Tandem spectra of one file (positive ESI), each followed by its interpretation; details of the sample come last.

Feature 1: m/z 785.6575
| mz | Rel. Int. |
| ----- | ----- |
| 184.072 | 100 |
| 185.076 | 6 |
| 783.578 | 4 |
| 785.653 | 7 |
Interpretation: [M+H]+ of SM 40:2;O2, C45H89N2O6P. Estimated probability 0.93. Eluted at 335 s.
Fragment ions: 184.072: C5H15NO4P+; 785.653: C45H90N2O6P+ precursor

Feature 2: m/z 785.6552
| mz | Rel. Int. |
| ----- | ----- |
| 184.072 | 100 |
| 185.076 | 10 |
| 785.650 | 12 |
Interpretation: [M+H]+ of SM 40:2;O2, C45H89N2O6P (rule-based lipid annotation). Sum composition; the individual chains are not resolved. Eluted at 336 s.
Fragment ions: 184.072: C5H15NO4P+; 785.650: C45H90N2O6P+ precursor

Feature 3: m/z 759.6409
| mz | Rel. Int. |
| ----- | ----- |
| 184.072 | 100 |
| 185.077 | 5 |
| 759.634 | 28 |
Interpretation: sphingomyelin; SM 38:1;O2; C43H87N2O6P; [M+H]+. Eluted at 337 s.
Fragment ions: 184.072: C5H15NO4P+; 759.634: C43H88N2O6P+ precursor

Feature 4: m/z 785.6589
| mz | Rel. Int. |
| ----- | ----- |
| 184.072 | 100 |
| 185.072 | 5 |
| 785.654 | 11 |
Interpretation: [M+H]+ of SM 40:2;O2, C45H89N2O6P. Estimated probability 0.94. Eluted at 337 s.
Fragment ions: 184.072: C5H15NO4P+; 785.654: C45H90N2O6P+ precursor

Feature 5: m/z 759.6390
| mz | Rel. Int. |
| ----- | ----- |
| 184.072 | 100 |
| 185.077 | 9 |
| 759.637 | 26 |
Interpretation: [M+H]+ of SM 38:1;O2, C43H87N2O6P (rule-based lipid annotation). Eluted at 338 s.
Fragment ions: 184.072: C5H15NO4P+; 759.637: C43H88N2O6P+ precursor

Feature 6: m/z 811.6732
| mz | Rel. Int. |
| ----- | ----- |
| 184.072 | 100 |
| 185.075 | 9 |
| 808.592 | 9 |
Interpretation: [M+H]+ of SM 42:3;O2, C47H91N2O6P. Estimated probability 0.95. Eluted at 342 s.
Fragment ions: 184.072: C5H15NO4P+

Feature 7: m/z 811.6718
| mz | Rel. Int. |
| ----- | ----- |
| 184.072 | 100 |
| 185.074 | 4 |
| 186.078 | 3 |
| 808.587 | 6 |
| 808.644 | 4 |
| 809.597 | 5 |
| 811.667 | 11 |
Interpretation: SM 42:3;O2, C47H91N2O6P, [M+H]+; sphingomyelin by its class-specific fragments. Eluted at 350 s.
Fragment ions: 184.072: C5H15NO4P+; 811.667: C47H92N2O6P+ precursor

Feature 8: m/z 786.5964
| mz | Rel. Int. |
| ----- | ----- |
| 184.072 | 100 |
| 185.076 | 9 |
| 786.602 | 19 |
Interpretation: Fragments are those of a phosphatidylcholine. Mass fits PC 36:2, C44H84NO8P, as [M+H]+. Eluted at 350 s.
Fragment ions: 184.072: C5H15NO4P+; 786.602: C44H85NO8P+ precursor

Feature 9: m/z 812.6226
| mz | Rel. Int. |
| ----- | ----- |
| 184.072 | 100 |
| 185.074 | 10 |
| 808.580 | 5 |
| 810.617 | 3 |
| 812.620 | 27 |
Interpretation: [M+H]+ of PC 38:3, C46H86NO8P. Estimated probability 0.96. Eluted at 352 s.
Fragment ions: 184.072: C5H15NO4P+; 812.620: C46H87NO8P+ precursor

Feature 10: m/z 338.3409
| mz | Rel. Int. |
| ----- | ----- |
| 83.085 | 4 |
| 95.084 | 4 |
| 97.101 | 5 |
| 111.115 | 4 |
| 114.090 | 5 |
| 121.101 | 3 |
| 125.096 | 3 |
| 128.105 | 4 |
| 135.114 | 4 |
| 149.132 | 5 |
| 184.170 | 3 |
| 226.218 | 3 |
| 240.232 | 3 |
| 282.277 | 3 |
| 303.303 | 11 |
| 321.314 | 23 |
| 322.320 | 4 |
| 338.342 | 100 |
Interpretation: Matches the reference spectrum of FA 22:1 amide: C22H43NO, ion [M+H]+. Eluted at 356 s.
Fragment ions: 83.085: C6H11+; 95.084: C7H11+; 97.101: C7H13+; 111.115: C8H15+; 114.090: C6H12NO+; 121.101: C9H13+; 125.096: C8H13O+; 128.105: C7H14NO+; 149.132: C11H17+; 184.170: C11H22NO+; 226.218: C14H28NO+; 240.232: C15H30NO+ loss of C7H14; 282.277: C18H36NO+ loss of C4H8; 303.303: C22H39+ loss of H2O + NH3; 321.314: C22H41O+ loss of NH3; 338.342: C22H44NO+ precursor

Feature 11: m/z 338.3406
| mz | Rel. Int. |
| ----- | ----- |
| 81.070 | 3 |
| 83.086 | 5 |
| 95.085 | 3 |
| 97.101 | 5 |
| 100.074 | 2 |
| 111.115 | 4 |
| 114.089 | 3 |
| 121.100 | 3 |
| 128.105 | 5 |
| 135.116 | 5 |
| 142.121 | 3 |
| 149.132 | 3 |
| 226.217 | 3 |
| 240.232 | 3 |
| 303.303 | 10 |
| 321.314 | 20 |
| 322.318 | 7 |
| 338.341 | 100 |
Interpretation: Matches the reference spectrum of FA 22:1 amide: C22H43NO, ion [M+H]+. Eluted at 357 s.
Fragment ions: 81.070: C6H9+; 83.086: C6H11+; 95.085: C7H11+; 97.101: C7H13+; 100.074: C5H10NO+; 111.115: C8H15+; 121.100: C9H13+; 128.105: C7H14NO+; 135.116: C10H15+; 142.121: C8H16NO+; 149.132: C11H17+; 226.217: C14H28NO+; 240.232: C15H30NO+ loss of C7H14; 303.303: C22H39+ loss of H2O + NH3; 321.314: C22H41O+ loss of NH3; 338.341: C22H44NO+ precursor

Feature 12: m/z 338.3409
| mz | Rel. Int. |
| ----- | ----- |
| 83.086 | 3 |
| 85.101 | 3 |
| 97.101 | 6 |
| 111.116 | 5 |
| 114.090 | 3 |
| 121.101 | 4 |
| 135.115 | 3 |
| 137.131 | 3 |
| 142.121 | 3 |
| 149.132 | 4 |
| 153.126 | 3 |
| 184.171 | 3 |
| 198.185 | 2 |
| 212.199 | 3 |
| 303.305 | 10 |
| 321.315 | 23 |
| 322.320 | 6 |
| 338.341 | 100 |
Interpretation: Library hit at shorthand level: FA 22:1 amide | C22H43NO | [M+H]+. Eluted at 358 s.
Fragment ions: 83.086: C6H11+; 85.101: C6H13+; 97.101: C7H13+; 111.116: C8H15+; 114.090: C6H12NO+; 121.101: C9H13+; 135.115: C10H15+; 137.131: C10H17+; 142.121: C8H16NO+; 149.132: C11H17+; 153.126: C10H17O+; 184.171: C11H22NO+; 198.185: C12H24NO+; 212.199: C13H26NO+; 303.305: C22H39+ loss of H2O + NH3; 321.315: C22H41O+ loss of NH3; 338.341: C22H44NO+ precursor

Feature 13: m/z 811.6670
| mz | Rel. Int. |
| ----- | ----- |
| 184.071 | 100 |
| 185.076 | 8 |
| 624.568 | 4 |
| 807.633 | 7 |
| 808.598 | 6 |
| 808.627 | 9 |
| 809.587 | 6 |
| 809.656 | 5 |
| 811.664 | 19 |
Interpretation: Fragments are those of a sphingomyelin. Mass fits SM 42:3;O2, C47H91N2O6P, as [M+H]+. Eluted at 360 s.
Fragment ions: 184.071: C5H15NO4P+; 811.664: C47H92N2O6P+ precursor

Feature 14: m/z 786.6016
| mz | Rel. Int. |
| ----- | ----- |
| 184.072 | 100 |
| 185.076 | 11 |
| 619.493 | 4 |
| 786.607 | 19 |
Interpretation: Fragments are those of a phosphatidylcholine. Mass fits PC 36:2, C44H84NO8P, as [M+H]+. Eluted at 361 s.
Fragment ions: 184.072: C5H15NO4P+

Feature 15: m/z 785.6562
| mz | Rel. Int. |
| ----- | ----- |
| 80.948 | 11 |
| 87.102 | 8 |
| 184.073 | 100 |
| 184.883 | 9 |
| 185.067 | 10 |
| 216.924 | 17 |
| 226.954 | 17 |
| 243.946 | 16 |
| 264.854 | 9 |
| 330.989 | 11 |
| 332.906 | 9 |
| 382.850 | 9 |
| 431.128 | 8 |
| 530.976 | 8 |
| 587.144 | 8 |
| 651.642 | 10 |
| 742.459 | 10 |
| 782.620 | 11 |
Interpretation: Lipid: SM 40:2;O2 (C45H89N2O6P, [M+H]+). Sum composition; the individual chains are not resolved. Eluted at 445 s.
Fragment ions: 184.073: C5H15NO4P+; 185.067: C4H14N2O4P+

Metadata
Sample origin: Homo sapiens
Instrument: maXis
Study: DrugMetabolism
